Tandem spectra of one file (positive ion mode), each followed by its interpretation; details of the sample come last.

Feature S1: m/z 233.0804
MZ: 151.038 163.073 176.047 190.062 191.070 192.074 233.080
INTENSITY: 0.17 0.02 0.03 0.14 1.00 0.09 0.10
label: [C8H7O3+ (loss of C5H6O)] - - [C11H10O3+•] [C11H11O3+ (loss of C2H2O)] - [precursor]
ID: C13H13O4+; most likely C13H12O4 as [M+H]+. No structure assigned. Retention time: 185 s.
Ranked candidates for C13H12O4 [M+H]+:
  Aloesone, CC(=O)Cc1cc(=O)c2c(C)cc(O)cc2o1 (0.22)
  2-acetonyl-5-hydroxy-7-methyl chromone, CC(=O)Cc1cc(=O)c2c(O)cc(C)cc2o1 (0.06)
  other (0.72)

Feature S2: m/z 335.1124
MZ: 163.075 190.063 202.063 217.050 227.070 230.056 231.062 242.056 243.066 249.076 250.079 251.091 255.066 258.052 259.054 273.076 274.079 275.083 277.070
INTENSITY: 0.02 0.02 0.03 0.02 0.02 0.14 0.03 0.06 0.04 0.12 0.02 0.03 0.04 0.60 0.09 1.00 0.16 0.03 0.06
label: [C10H11O2+ (loss of C7H8O5)] - - - [C14H11O3+ (loss of C3H8O4)] [C13H10O4+•] - - [C14H11O4+ (loss of C3H8O3)] - - - - [C14H10O5+•] - [C15H13O5+ (loss of C2H6O2)] - - -
ID: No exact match. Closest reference: a known compound, COC(=O)c1c(O)cc(C)cc1Oc1c(OC)cc(O)cc1C(=O)O ([M+H]+ 349.0918), shifted by -13.9793 (+H2 -O). So [M+H]+ of C17H18O7. Suggests a carbonyl reduced to CH2. The scaffold is a hypothesis. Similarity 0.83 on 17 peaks. Retention time: 193 s.

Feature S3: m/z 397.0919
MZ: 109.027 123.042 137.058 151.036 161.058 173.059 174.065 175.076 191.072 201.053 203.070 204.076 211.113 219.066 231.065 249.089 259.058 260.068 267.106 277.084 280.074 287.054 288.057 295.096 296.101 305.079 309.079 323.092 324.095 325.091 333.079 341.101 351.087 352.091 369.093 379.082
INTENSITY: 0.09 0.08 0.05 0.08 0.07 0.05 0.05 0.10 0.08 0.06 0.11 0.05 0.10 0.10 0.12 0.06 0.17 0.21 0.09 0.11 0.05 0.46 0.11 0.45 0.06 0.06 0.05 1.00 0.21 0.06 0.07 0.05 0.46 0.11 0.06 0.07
label: [C6H5O2+] - [C8H9O2+] - - [C11H9O2+] - - - [C12H9O3+ (loss of C9H8O5)] [C12H11O3+ (loss of C9H6O5)] - - - [C13H11O4+ (loss of C8H6O4)] [C17H13O2+ (loss of C4H4O6)] [C14H11O5+ (loss of C7H6O3)] [C14H12O5+•] - [C18H13O3+ (loss of C3H4O5)] - [C15H11O6+ (loss of C6H6O2)] - [C18H15O4+ (loss of C3H2O4)] - [C19H13O4+ (loss of C2H4O4)] - [C19H15O5+ (loss of C2H2O3)] - - - [C19H17O6+ (loss of C2O2)] [C20H15O6+ (loss of CH2O2)] - - -
ID: C21H17O8+; most likely C21H16O8 as [M+H]+. No structure assigned. Retention time: 202 s.
Ranked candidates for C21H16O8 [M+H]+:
  CC1=CC(=O)C2(O)C(=O)C3=C(O)C(=O)C4=C(Oc5cc(C)cc(O)c5O4)C3(C)C12 (0.26)
  CC1=CC(=O)C2(O)C(=O)C3=C(O)C(=O)C4=C(Oc5c(O)cc(C)cc5O4)C3(C)C12 (0.17)
  other (0.57)

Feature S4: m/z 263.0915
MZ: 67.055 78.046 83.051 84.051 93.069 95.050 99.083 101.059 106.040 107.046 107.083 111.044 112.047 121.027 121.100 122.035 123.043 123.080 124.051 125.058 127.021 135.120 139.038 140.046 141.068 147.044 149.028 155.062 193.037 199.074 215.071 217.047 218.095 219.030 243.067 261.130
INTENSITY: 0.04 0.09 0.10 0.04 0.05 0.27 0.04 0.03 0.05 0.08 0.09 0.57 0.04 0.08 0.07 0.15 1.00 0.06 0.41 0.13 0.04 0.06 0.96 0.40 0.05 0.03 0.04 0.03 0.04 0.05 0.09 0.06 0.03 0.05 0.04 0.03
label: - - - - [C7H9+ (loss of C7H6O5)] - - - - - - [C6H7O2+ (loss of C8H8O3)] - [C7H5O2+ (loss of C7H10O3)] - - - - [C7H8O2+•] [C7H9O2+ (loss of C7H6O3)] - - [C7H7O3+ (loss of C7H8O2)] [C7H8O3+•] [C11H9+ (loss of C3H6O5)] - - - - - - - - - - -
ID: C14H15O5+; most likely C14H14O5 as [M+H]+. No structure assigned. Class: Benzene and substituted derivatives. Retention time: 210 s.

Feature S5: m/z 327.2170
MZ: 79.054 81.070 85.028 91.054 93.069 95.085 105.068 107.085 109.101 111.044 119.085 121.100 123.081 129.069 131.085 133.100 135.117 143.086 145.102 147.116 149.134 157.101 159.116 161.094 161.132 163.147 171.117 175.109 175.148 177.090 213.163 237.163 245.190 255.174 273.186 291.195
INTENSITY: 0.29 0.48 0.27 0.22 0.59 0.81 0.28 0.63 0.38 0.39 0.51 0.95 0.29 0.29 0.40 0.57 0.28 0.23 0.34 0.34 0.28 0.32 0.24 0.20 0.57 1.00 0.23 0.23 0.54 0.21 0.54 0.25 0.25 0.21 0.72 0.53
label: [C6H7+] [C6H9+] [C4H5O2+] [C7H7+] [C7H9+] [C7H11+] - [C8H11+] [C8H13+] [C6H7O2+] [C9H11+] [C9H13+] - [C10H9+ (loss of C8H22O5)] [C10H11+ (loss of C8H20O5)] [C10H13+ (loss of C8H18O5)] [C10H15+ (loss of C8H16O5)] [C11H11+ (loss of C7H20O5)] - [C11H15+ (loss of C7H16O5)] - [C12H13+ (loss of C6H18O5)] [C12H15+ (loss of C6H16O5)] - [C12H17+ (loss of C6H14O5)] [C12H19+ (loss of C6H12O5)] [C13H15+ (loss of C5H16O5)] - [C13H19+ (loss of C5H12O5)] [C11H13O2+ (loss of C7H18O3)] [C16H21+ (loss of C2H10O5)] [C18H21+ (loss of H10O5)] [C17H25O+ (loss of CH6O4)] [C18H23O+ (loss of H8O4)] - [C18H27O3+ (loss of 2 H2O)]
ID: C18H31O5+; most likely C18H30O5 as [M+H]+. No structure assigned. Retention time: 213 s.
Ranked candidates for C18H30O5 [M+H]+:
  CC1C(O)C=C2CCCCC2C1CCC(O)CC(O)CC(=O)O (0.12)
  3,5-dihydroxy-12-(6-methyloxan-2-yl)dodeca-6,9-dienoic acid, CC1CCCC(CCC=CCC=CC(O)CC(O)CC(=O)O)O1 (0.05)
  other (0.83)

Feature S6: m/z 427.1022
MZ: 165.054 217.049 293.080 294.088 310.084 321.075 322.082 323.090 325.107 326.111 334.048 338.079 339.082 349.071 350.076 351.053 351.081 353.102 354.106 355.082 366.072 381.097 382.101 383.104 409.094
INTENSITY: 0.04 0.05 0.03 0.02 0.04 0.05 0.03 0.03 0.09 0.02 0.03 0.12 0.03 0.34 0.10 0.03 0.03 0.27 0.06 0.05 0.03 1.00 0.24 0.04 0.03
label: - [C12H9O4+] - - - [C19H13O5+ (loss of C3H6O4)] - - [C19H17O5+ (loss of C3H2O4)] - - [C19H14O6+•] - [C20H13O6+ (loss of C2H6O3)] - - - [C20H17O6+ (loss of C2H2O3)] - - - [C21H17O7+ (loss of CH2O2)] - - -
ID: C22H19O9+; most likely C22H18O9 as [M+H]+. No structure assigned. Retention time: 215 s.

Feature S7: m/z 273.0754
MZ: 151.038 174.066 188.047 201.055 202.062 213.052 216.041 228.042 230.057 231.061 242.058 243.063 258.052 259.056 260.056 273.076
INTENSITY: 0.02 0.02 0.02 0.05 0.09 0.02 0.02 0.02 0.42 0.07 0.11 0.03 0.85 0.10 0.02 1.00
label: - - - - [C12H10O3+•] - - - [C13H10O4+•] - - - [C14H10O5+•] - - [precursor]
ID: Ion formula C15H13O5+; adduct and structure open. May be an in-source fragment. Retention time: 216 s.

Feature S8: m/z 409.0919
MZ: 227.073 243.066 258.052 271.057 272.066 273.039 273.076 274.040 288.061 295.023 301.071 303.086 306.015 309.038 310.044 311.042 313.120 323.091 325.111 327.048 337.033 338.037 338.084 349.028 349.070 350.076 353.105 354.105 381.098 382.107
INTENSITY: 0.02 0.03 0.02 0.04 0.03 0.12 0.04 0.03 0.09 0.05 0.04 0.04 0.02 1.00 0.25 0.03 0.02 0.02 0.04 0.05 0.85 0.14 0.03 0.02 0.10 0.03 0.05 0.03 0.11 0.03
label: - - - - - [C14H9O6+ (loss of C8H8O2)] - - - - - - - [C17H9O6+ (loss of C5H8O2)] - - - - - [C17H11O7+ (loss of C5H6O)] - - - - [C20H13O6+ (loss of C2H4O2)] - - - - -
ID: Ion formula C22H17O8+; adduct and structure open. Another ion of the same compound would help confirm this. Retention time: 216 s.

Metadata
Organism or sample type: Pseudogymnoascus pannorum
Instrument: impact HD
Preparation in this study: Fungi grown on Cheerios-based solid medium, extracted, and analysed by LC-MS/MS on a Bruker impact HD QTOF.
Material: fungal culture extract
Medium: Cheerios-based medium
Title: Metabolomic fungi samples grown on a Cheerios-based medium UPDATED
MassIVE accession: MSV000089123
